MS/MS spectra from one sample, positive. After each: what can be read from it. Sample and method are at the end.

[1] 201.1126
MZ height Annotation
184.105 0.07
183.102 0.64 C10H15O3+
165.091 0.40 C10H13O2+
155.107 0.33 C9H15O2+
147.081 0.09 C10H11O+
141.091 0.14 C8H13O2+
137.096 0.31 C9H13O+
131.974 0.07
127.076 0.20 C7H11O2+
125.060 0.16 C7H9O2+
123.081 0.22 C8H11O+
119.086 0.09 C9H11+
109.101 0.09 C8H13+
99.044 1.00 C5H7O2+
97.065 0.08 C6H9O+
95.086 0.14 C7H11+
93.070 0.09 C7H9+
71.049 0.11 C4H7O+
Assignment: The ion is C10H17O4+. RT 1.8 min.

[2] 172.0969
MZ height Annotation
172.097 0.30 C8H14NO3+ precursor
155.107 0.28
150.014 0.21
149.940 0.23
148.977 0.67
137.060 0.65 C8H9O2+
130.967 0.71
128.144 0.30
127.075 0.31 C7H11O2+
126.092 1.00 C7H12NO+
111.044 0.25 C6H7O2+
109.065 0.44 C7H9O+
100.112 0.99 C6H14N+
97.065 0.24 C6H9O+
95.049 0.23 C6H7O+
93.070 0.21 C7H9+
89.071 0.21
81.070 0.37 C6H9+
Assignment: The ion is C8H14NO3+. RT 1.6 min.

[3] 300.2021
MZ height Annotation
284.178 0.04
283.175 0.30 C12H27O7+
239.149 0.02
177.112 0.12
134.089 0.03
133.086 0.47 C6H13O3+ from *CCOCCOCCO
116.071 0.03
90.063 0.04
89.060 1.00 C4H9O2+ from *CCOCCO
86.096 0.02
Assignment: [M+NH4]+ of C12H26O7: Hexaethylene glycol, OCCOCCOCCOCCOCCOCCO. RT 1.9 min.
Ranked candidates for C12H26O7 [M+NH4]+: Hexaethylene glycol, OCCOCCOCCOCCOCCOCCO, p=0.94; none of these, p=0.06

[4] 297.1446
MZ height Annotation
297.145 1.00 C14H21N2O5+ precursor
281.127 0.05
279.134 0.12 C14H19N2O4+
255.112 0.07
241.155 0.04 C12H21N2O3+
241.097 0.06
196.095 0.04
191.118 0.04 C11H15N2O+
164.930 0.06
141.066 0.25 C6H9N2O2+
87.044 0.11 C4H7O2+
86.096 0.04 C5H12N+
85.065 0.04 C5H9O+
84.081 0.10 C5H10N+
72.081 0.08 C4H10N+
70.065 0.04 C4H8N+
57.070 0.07 C4H9+
55.055 0.04 C4H7+
Assignment: Ion formula probably C14H21N2O5+. RT 1.9 min.

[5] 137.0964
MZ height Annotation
137.096 0.40 C9H13O+ precursor
128.951 0.55
124.039 0.26
121.065 0.23 C8H9O+
114.971 0.36
113.964 0.24
110.060 0.50
109.065 0.73 C7H9O+
97.065 0.42 C6H9O+
96.044 0.23
95.086 0.28 C7H11+
95.049 0.43 C6H7O+
93.070 0.47 C7H9+
91.054 1.00 C7H7+
81.070 0.60 C6H9+
79.021 0.24
67.055 0.33 C5H7+
55.935 0.23
Assignment: The ion is C9H13O+. RT 1.6 min.
Ranked candidates for C9H12O [M+H]+: 3-phenyl-1-propanol, OCCCc1ccccc1, p=0.06; 1-Phenyl-1-propanol, CCC(O)c1ccccc1, p=0.04; none of these, p=0.90

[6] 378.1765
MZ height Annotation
362.875 0.06
235.144 0.08
200.101 0.08
199.097 0.57 C10H15O4+
182.089 0.14
181.086 1.00 C10H13O3+
136.076 0.12
124.040 0.05
116.071 0.20
112.046 0.06
91.889 0.12
85.028 0.06 C4H5O2+
72.081 0.12
70.065 0.07
49.999 0.04
Assignment: The ion is C16H28NO9+. RT 1.8 min.

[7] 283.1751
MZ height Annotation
283.175 0.05 C12H27O7+ precursor
177.112 0.06 C8H17O4+ from *CCOCCOCCOCCO
134.089 0.02
133.086 0.39 C6H13O3+ from *CCOCCOCCO
90.063 0.04
89.060 1.00 C4H9O2+ from *CCOCCO
Assignment: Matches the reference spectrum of Hexaethylene glycol. Formula C12H26O7, ion [M+H]+, structure OCCOCCOCCOCCOCCOCCO. Possibly an in-source product of scan 3. RT 1.9 min.

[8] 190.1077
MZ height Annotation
190.107 0.08 C8H16NO4+ precursor
174.085 0.09
173.081 1.00 C8H13O4+
167.977 0.25
155.107 0.10
155.070 0.49 C8H11O3+
146.060 0.07
139.982 0.15
138.063 0.12
137.060 0.90 C8H9O2+
130.050 0.11
127.076 0.22 C7H11O2+
121.966 0.07
116.966 0.10
111.044 0.13 C6H7O2+
109.065 0.18 C7H9O+
105.963 0.11
81.070 0.16 C6H9+
Assignment: C8H16NO4+; most likely C8H12O4 as [M+NH4]+. No structure assigned. RT 1.6 min.

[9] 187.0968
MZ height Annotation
187.097 0.07 C9H15O4+ precursor
169.086 0.17 C9H13O3+
163.940 0.11
151.076 0.34 C9H11O2+
141.091 0.11 C8H13O2+
128.951 0.07
125.096 0.05 C8H13O+
124.084 0.09
123.081 1.00 C8H11O+
111.081 0.05 C7H11O+
109.065 0.07 C7H9O+
105.935 0.06
105.070 0.11 C8H9+
95.086 0.29 C7H11+
85.029 0.06 C4H5O2+
81.070 0.17 C6H9+
79.054 0.10 C6H7+
55.935 0.07
Assignment: The ion is C9H15O4+. RT 1.7 min.

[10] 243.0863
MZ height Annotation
243.086 0.18 C11H15O6+ precursor
225.076 0.18 C11H13O5+
207.066 0.23 C11H11O4+
197.082 0.10 C10H13O4+
195.066 0.10 C10H11O4+
193.050 0.23 C10H9O4+
181.050 0.57 C9H9O4+
180.042 0.08
165.055 0.23 C9H9O3+
156.074 0.11
155.070 1.00 C8H11O3+
140.047 0.61 C7H8O3+•
137.060 0.10 C8H9O2+
123.044 0.12 C7H7O2+
86.097 0.17
84.081 0.08
72.081 0.10
70.065 0.09
Assignment: C11H15O6+ fits the precursor and fragments; [M+H]+ of C11H14O6. Structure not assigned. RT 1.2 min.

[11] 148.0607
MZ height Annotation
148.061 0.08 C5H10NO4+ precursor
132.045 0.03
132.004 0.03
130.967 0.08
130.087 0.03
130.050 0.30 C5H8NO3+
130.008 0.03
122.020 0.03
120.024 0.03
107.950 0.05
105.034 0.20
102.055 0.32 C4H8NO2+
97.008 0.05
89.940 0.03
85.048 0.04
84.081 0.05
84.045 1.00 C4H6NO+
56.050 0.05 C3H6N+
Assignment: [M+H]+ of C5H9NO4: glutamic acid, NC(CCC(=O)O)C(=O)O. RT 1.2 min.
Ranked candidates for C5H9NO4 [M+H]+: glutamic acid, NC(CCC(=O)O)C(=O)O, p=0.92; none of these, p=0.08

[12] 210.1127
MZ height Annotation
210.113 0.94 C11H16NO3+ precursor
205.928 0.05
193.930 0.20
193.134 0.06
187.917 0.14
165.091 0.05 C10H13O2+
154.062 0.04
151.039 0.05 C8H7O3+
150.063 0.08
149.060 1.00 C9H9O2+
105.034 0.56 C7H5O+
96.044 0.50 C5H6NO+
89.060 0.04
87.044 0.07 C4H7O2+
86.096 0.09 C5H12N+
71.049 0.04 C4H7O+
70.065 0.09 C4H8N+
69.070 0.06 C5H9+
Assignment: The ion is C11H16NO3+. RT 1.3 min.
Ranked candidates for C11H15NO3 [M+H]+: N,N-bis(2-hydroxyethyl)benzamide, O=C(c1ccccc1)N(CCO)CCO, p=0.22; none of these, p=0.78

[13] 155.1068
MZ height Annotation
155.107 0.67 C9H15O2+ precursor
149.962 0.15
137.096 0.13 C9H13O+
137.060 0.15
131.975 0.16
127.076 0.14 C7H11O2+
113.964 0.72
111.081 0.20 C7H11O+
109.101 0.17 C8H13+
109.065 0.16 C7H9O+
99.044 0.33 C5H7O2+
97.065 1.00 C6H9O+
95.086 0.35 C7H11+
95.049 0.27 C6H7O+
93.070 0.18 C7H9+
72.937 0.34
69.070 0.17 C5H9+
67.055 0.17 C5H7+
Assignment: C9H15O2+; most likely C9H14O2 as [M+H]+. No structure assigned. RT 1.3 min.

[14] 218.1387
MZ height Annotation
184.105 0.12
183.102 1.00 C10H15O3+
172.952 0.04
166.094 0.03
165.091 0.30 C10H13O2+
155.107 0.14 C9H15O2+
147.081 0.04
141.091 0.06 C8H13O2+
137.096 0.08 C9H13O+
127.075 0.08 C7H11O2+
125.060 0.05 C7H9O2+
123.080 0.08 C8H11O+
119.086 0.03
99.044 0.36 C5H7O2+
95.086 0.04
93.070 0.02
Assignment: C10H20NO4+; most likely C10H16O4 as [M+NH4]+. No structure assigned. RT 1.7 min.
Ranked candidates for C10H16O4 [M+NH4]+: 6,9-dioxo-decanoic acid, CC(=O)CCC(=O)CCCCC(=O)O, p=0.18; none of these, p=0.82

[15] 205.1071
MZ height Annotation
187.097 0.21 C9H15O4+
179.070 0.03
170.089 0.04
169.086 0.36 C9H13O3+
163.940 0.05
152.079 0.07
151.075 0.64 C9H11O2+
149.096 0.05
141.091 0.16 C8H13O2+
124.084 0.09
123.081 1.00 C8H11O+
116.053 0.04
109.065 0.05 C7H9O+
107.086 0.04
105.070 0.11 C8H9+
95.086 0.19 C7H11+
81.070 0.11 C6H9+
79.054 0.07 C6H7+
Assignment: Level 3: related to the [M+H]+ ion of Hydroxysebacic acid, O=C(O)CCCCCCC(O)CC(=O)O, with -CH2 (-14.0157 Da). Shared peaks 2, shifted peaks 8. Likely C9H16O5, observed as [M+H]+. The link is tentative. RT 1.7 min.

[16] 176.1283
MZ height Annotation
172.952 0.08
159.102 0.03
158.003 0.05
154.942 0.03
146.961 0.05
142.095 0.09
141.091 1.00 C8H13O2+
135.946 0.04
128.951 0.10
125.003 0.10
124.084 0.02
123.081 0.28 C8H11O+
106.992 0.07
97.065 0.18 C6H9O+
97.008 0.03
95.086 0.13 C7H11+
85.028 0.04 C4H5O2+
81.070 0.14 C6H9+
Assignment: C8H18NO3+; most likely C8H14O3 as [M+NH4]+. No structure assigned. RT 1.4 min.
Ranked candidates for C8H14O3 [M+NH4]+: 5-ethyl-5-[(1R)-1-hydroxyethyl]oxolan-2-one, CCC1(C(C)O)CCC(=O)O1, p=0.05; 4-ethyl-5-oxohexanoic acid, CCC(CCC(=O)O)C(C)=O, p=0.05; 6-(1-hydroxyethyl)-5-methyloxan-2-one, CC(O)C1OC(=O)CCC1C, p=0.04; none of these, p=0.86

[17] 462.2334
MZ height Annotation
266.147 0.17
265.143 1.00 C15H21O4+
248.136 0.09
247.133 0.35 C15H19O3+
229.123 0.09 C15H17O2+
217.123 0.07 C14H17O2+
203.107 0.15 C13H15O2+
201.128 0.06 C14H17O+
199.112 0.06 C14H15O+
175.112 0.11 C12H15O+
175.076 0.11 C11H11O2+
173.133 0.06 C13H17+
165.091 0.06 C10H13O2+
161.096 0.07 C11H13O+
159.081 0.06 C11H11O+
135.081 0.13 C9H11O+
119.086 0.06 C9H11+
111.044 0.07 C6H7O2+
Assignment: C21H36NO10+; most likely C21H32O10 as [M+NH4]+. No structure assigned. RT 1.8 min.
Ranked candidates for C21H32O10 [M+NH4]+: dihydrophaseic acid 4-O-glucoside, CC(C=CC1(O)C2(C)COC1(C)CC(OC1OC(CO)C(O)C(O)C1O)C2)=CC(=O)O, p=0.27; CC1C2(OC3OC(CO)C(O)C(O)C3O)CC34CC(=O)OC3(CC(O)C4C)C1(C)CO2, p=0.05; none of these, p=0.68

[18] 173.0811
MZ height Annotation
173.081 0.11 C8H13O4+ precursor
156.102 0.12
155.107 0.19
155.070 0.22 C8H11O3+
150.014 0.18
149.940 0.11
146.060 0.14
137.060 1.00 C8H9O2+
128.144 0.12
127.076 0.36 C7H11O2+
111.044 0.28 C6H7O2+
109.065 0.73 C7H9O+
100.112 0.23
99.044 0.12 C5H7O2+
97.065 0.51 C6H9O+
95.049 0.25 C6H7O+
93.070 0.14 C7H9+
81.070 0.51 C6H9+
Assignment: The ion is C8H13O4+. RT 1.4 min.

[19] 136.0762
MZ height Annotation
136.076 0.85 C8H10NO+ precursor
128.951 0.17
118.065 0.13 C8H8N+
114.971 0.11
110.060 0.10 C6H8NO+
109.101 0.07
109.076 0.09
109.065 0.09 C7H9O+
95.085 0.10
94.065 0.40 C6H8N+
93.070 0.10 C7H9+
92.058 0.08
91.054 1.00 C7H7+
88.969 0.06
81.070 0.19 C6H9+
79.054 0.08 C6H7+
67.055 0.10 C5H7+
55.935 0.11
Assignment: The ion is C8H10NO+. RT 1.8 min.

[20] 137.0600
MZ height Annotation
137.060 0.37 C8H9O2+ precursor
128.951 0.16
121.065 0.07
120.045 0.10
119.049 0.20 C8H7O+
114.971 0.07
111.044 0.15 C6H7O2+
110.068 0.08
110.060 0.12
109.065 1.00 C7H9O+
97.065 0.07
95.086 0.08
95.049 0.14 C6H7O+
93.070 0.15 C7H9+
91.054 0.49 C7H7+
81.070 0.57 C6H9+
79.054 0.18 C6H7+
67.055 0.15 C5H7+
Assignment: The ion is C8H9O2+. RT 1.4 min.
